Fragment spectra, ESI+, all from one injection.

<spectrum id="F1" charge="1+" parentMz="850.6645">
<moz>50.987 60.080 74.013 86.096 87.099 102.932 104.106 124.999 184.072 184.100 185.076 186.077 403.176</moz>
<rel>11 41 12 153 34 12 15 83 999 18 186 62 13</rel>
<ion>"" "C3H10N+" "" "C5H12N+" "" "" "" "C2H6O4P+" "C5H15NO4P+" "" "" "" ""</ion>
</spectrum>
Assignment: Level 3: PC O-42:5 | C50H92NO7P | [M+H]+. Only the total of carbons and double bonds is known. RT 1004 s.

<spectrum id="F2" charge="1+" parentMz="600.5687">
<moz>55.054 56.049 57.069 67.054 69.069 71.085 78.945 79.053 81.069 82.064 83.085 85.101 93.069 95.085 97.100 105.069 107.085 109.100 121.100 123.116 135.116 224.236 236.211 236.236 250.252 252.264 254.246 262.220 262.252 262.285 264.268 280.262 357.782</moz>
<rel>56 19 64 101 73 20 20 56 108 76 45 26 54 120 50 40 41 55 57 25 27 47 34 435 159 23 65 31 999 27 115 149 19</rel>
<ion>"C4H7+" "" "C4H9+" "C5H7+" "C5H9+" "" "" "C6H7+" "C6H9+" "C5H8N+" "C6H11+" "" "C7H9+" "C7H11+" "C7H13+" "" "C8H11+" "C8H13+" "C9H13+" "" "" "C15H30N+" "" "C16H30N+" "" "" "C16H32NO+" "" "C18H32N+" "" "C18H34N+" "C18H34NO+" ""</ion>
</spectrum>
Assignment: Ion C40H74NO2+, likely [M+H-H2O]+ of C40H75NO3; structure open. RT 1004 s.

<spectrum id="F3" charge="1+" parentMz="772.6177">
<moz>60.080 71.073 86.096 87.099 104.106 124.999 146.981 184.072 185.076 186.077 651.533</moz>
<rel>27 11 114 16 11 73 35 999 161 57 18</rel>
<ion>"" "" "C5H12N+" "" "" "C2H6O4P+" "" "C5H15NO4P+" "" "" ""</ion>
</spectrum>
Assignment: Lipid PC O-36:2 (C44H86NO7P, [M+H]+); chains and positions are not fixed. RT 1010 s.

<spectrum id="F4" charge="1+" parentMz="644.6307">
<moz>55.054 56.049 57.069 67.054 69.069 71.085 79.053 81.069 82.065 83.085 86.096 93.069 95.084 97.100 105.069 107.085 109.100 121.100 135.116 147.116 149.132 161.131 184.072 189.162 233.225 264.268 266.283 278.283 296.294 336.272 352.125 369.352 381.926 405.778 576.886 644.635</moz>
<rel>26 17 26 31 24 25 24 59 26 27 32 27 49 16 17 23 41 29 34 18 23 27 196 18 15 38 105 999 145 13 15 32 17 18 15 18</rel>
<ion>"" "" "" "" "" "" "" "C6H9+" "" "" "" "" "C7H11+" "" "" "" "C8H13+" "" "" "" "" "" "" "" "" "" "C18H36N+" "C19H36N+" "C19H38NO+" "" "" "" "" "" "" "C43H82NO2+ (precursor)"</ion>
</spectrum>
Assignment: Ion C43H82NO2+, likely [M+H-H2O]+ of C43H83NO3; structure open. Class: Sphingolipids. RT 1012 s.

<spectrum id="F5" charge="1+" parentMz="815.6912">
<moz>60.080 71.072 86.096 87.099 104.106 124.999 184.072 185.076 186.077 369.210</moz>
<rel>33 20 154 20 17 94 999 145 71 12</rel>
<ion>"" "" "C5H12N+" "" "" "C2H6O4P+" "C5H15NO4P+" "" "" ""</ion>
</spectrum>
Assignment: Lipid SM 42:1;O2 (C47H95N2O6P, [M+H]+); chains and positions are not fixed. RT 1014 s.

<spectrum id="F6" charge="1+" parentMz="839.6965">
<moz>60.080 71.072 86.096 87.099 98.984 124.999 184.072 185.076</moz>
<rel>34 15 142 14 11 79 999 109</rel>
<ion>"" "" "C5H12N+" "" "" "C2H6O4P+" "C5H15NO4P+" ""</ion>
</spectrum>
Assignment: [M+H]+ of SM 44:3;O2, C49H95N2O6P (rule-based lipid annotation). RT 1015 s.

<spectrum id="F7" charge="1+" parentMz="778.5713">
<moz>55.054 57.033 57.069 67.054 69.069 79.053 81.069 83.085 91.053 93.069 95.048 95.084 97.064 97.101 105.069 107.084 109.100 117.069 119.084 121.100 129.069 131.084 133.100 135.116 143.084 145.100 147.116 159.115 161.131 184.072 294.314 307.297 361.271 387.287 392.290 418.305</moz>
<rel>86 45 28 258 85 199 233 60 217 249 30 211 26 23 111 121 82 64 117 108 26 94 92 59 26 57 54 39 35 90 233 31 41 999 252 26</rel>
<ion>"C4H7+" "C3H5O+" "" "C5H7+" "C5H9+" "C6H7+" "C6H9+" "C6H11+" "C7H7+" "C7H9+" "" "C7H11+" "" "" "C8H9+" "C8H11+" "C8H13+" "C9H9+" "C9H11+" "C9H13+" "" "C10H11+" "C10H13+" "C10H15+" "" "C11H13+" "C11H15+" "" "" "C5H15NO4P+" "C20H40N+" "" "C23H37O3+" "C25H39O3+" "" ""</ion>
</spectrum>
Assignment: Ion C45H81NO7P+, likely [M+H]+ of C45H80NO7P; structure open. RT 1018 s.

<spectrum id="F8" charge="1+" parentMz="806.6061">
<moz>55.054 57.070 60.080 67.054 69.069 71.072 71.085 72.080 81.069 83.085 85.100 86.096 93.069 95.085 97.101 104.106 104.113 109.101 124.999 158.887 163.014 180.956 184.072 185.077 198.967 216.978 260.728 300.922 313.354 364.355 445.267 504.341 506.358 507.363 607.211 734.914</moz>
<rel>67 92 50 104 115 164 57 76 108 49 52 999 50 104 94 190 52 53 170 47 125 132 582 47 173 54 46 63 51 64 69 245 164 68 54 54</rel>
<ion>"C4H7+" "C4H9+" "C3H10N+" "C5H7+" "C5H9+" "" "C5H11+" "C4H10N+" "C6H9+" "C6H11+" "C6H13+" "C5H12N+" "C7H9+" "C7H11+" "C7H13+" "C5H14NO+" "" "C8H13+" "C2H6O4P+" "" "C5H8O4P+" "" "C5H15NO4P+" "" "" "" "" "" "" "C24H46NO+" "C23H42O6P+" "C26H51NO6P+" "C26H53NO6P+" "" "" ""</ion>
</spectrum>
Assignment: Formula only (level 4): ion C47H85NO7P+; adduct uncertain. RT 1024 s.

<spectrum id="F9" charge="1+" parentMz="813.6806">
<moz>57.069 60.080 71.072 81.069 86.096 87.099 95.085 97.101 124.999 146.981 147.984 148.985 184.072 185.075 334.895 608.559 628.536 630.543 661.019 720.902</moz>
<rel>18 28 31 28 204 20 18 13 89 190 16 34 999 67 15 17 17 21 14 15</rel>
<ion>"" "" "" "" "C5H12N+" "" "" "" "C2H6O4P+" "" "" "" "C5H15NO4P+" "" "" "" "" "" "" ""</ion>
</spectrum>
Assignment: Lipid SM 42:2;O2 (C47H93N2O6P, [M+H]+); chains and positions are not fixed. RT 1025 s.

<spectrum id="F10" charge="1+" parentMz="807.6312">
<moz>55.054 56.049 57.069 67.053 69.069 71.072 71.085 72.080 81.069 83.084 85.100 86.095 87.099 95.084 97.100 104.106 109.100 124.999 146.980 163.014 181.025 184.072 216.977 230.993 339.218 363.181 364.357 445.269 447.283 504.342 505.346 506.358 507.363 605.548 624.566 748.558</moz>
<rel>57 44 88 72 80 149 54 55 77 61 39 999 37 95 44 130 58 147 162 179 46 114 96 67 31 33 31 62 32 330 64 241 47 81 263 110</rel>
<ion>"C4H7+" "C3H6N+" "C4H9+" "C5H7+" "C5H9+" "" "C5H11+" "C4H10N+" "C6H9+" "C6H11+" "" "C5H12N+" "" "C7H11+" "C7H13+" "C5H14NO+" "C8H13+" "" "C2H5NaO4P+" "" "" "" "" "" "" "" "" "C23H42O6P+" "" "C26H51NO6P+" "" "C26H53NO6P+" "" "" "" "C42H80NNaO6P+"</ion>
</spectrum>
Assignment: Ion C45H89N2NaO6P+, likely [M+Na]+ of C45H89N2O6P; structure open. RT 1032 s.

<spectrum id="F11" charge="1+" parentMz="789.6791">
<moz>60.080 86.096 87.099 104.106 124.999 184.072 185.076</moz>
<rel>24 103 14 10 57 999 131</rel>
<ion>"" "C5H12N+" "" "" "C2H6O4P+" "C5H15NO4P+" ""</ion>
</spectrum>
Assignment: [M+H]+ of SM 40:0;O2, C45H93N2O6P (rule-based lipid annotation). RT 1033 s.

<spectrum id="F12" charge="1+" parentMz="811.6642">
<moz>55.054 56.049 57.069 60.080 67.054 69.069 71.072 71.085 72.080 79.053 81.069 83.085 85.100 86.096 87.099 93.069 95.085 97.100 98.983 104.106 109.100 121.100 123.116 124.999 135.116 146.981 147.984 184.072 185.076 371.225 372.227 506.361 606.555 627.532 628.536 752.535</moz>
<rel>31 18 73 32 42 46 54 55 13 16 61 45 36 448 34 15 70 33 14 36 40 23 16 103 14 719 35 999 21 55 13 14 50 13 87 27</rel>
<ion>"" "" "C4H9+" "" "C5H7+" "C5H9+" "" "C5H11+" "" "" "C6H9+" "C6H11+" "" "C5H12N+" "" "" "C7H11+" "" "" "" "" "" "" "" "" "C2H5NaO4P+" "" "" "" "" "" "" "" "" "" ""</ion>
</spectrum>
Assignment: Composition C45H93N2NaO6P+; not identified further. Class: Sphingolipids. This ion alone may not settle the call. RT 1037 s.

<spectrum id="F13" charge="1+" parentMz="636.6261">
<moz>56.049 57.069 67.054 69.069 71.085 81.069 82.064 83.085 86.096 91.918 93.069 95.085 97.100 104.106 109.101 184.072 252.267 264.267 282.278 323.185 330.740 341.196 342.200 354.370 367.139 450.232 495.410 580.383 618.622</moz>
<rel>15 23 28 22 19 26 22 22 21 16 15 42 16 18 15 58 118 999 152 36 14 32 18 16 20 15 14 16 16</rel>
<ion>"" "" "" "" "" "" "" "" "" "" "" "C7H11+" "" "" "" "" "C17H34N+" "C18H34N+" "C18H36NO+" "" "" "" "" "" "" "" "" "" ""</ion>
</spectrum>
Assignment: [M+H]+ of Cer 18:1;O2/23:0, C41H81NO3 (rule-based lipid annotation). RT 1041 s.

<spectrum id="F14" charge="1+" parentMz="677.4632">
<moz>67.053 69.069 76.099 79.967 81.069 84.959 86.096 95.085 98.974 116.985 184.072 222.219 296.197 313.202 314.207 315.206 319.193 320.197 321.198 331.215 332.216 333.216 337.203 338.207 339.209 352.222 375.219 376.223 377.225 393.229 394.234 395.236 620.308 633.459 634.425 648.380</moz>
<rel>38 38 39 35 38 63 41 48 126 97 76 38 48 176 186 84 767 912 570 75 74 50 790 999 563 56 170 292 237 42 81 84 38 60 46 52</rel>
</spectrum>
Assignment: Unassigned. RT 1041 s.

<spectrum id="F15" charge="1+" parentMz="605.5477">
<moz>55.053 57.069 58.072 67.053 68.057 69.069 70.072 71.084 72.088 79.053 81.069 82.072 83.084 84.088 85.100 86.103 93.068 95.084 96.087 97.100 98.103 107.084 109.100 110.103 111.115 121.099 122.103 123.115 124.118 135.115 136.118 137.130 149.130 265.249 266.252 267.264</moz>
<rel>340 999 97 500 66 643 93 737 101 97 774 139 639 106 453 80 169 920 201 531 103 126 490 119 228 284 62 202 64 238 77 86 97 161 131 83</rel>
<ion>"C4H7+" "C4H9+" "" "C5H7+" "" "C5H9+" "" "C5H11+" "" "C6H7+" "C6H9+" "" "C6H11+" "" "C6H13+" "" "C7H9+" "C7H11+" "" "C7H13+" "" "C8H11+" "C8H13+" "" "C8H15+" "C9H13+" "" "C9H15+" "" "C10H15+" "" "" "" "" "" ""</ion>
</spectrum>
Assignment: Ion C39H73O4+, likely [M+H-H2O]+ of C39H74O5; structure open. Class: Glycerolipids. RT 1042 s.

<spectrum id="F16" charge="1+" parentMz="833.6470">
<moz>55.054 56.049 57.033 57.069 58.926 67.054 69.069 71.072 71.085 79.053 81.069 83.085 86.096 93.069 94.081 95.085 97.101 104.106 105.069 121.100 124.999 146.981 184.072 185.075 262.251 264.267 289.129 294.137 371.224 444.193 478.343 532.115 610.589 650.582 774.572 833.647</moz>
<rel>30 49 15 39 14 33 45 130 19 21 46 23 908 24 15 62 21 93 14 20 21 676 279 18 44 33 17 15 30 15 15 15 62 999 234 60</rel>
<ion>"" "C3H6N+" "" "" "" "" "C5H9+" "" "" "" "C6H9+" "" "C5H12N+" "" "" "C7H11+" "" "C5H14NO+" "" "" "" "C2H5NaO4P+" "" "" "C18H32N+" "" "" "" "" "" "" "" "C42H76NO+" "" "C44H82NNaO6P+" "C47H91N2NaO6P+ (precursor)"</ion>
</spectrum>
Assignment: Ion C47H91N2NaO6P+, likely [M+Na]+ of C47H91N2O6P; structure open. RT 1043 s.

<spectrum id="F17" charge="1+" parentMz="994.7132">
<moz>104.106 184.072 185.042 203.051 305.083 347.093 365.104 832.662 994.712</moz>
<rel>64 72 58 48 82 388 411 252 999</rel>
<ion>"C5H14NO+" "C10H11NNaO+" "" "C6H12NaO6+" "" "" "" "C50H90NO8+" "C54H101NNaO13+ (precursor)"</ion>
</spectrum>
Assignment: Ion C54H101NNaO13+, likely [M+Na]+ of C54H101NO13; structure open. Class: Sphingolipids. RT 1048 s.

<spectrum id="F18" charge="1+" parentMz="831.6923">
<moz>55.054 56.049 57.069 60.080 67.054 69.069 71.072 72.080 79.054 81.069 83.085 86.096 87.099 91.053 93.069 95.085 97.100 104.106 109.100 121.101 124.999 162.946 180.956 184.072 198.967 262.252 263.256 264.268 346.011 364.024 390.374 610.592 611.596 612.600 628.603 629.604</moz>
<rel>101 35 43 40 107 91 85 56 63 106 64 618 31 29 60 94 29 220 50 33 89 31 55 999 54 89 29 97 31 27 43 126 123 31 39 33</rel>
<ion>"C4H7+" "" "C4H9+" "C3H10N+" "C5H7+" "C5H9+" "" "C4H10N+" "C6H7+" "C6H9+" "C6H11+" "C5H12N+" "" "" "C7H9+" "C7H11+" "" "C5H14NO+" "C8H13+" "" "C2H6O4P+" "" "" "C5H15NO4P+" "" "" "" "" "" "" "" "" "" "" "" ""</ion>
</spectrum>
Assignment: Composition C47H96N2O7P+; not identified further. This ion alone may not settle the call. RT 1049 s.

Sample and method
Mass spectrometer: Orbitrap Fusion Lumos
Sample: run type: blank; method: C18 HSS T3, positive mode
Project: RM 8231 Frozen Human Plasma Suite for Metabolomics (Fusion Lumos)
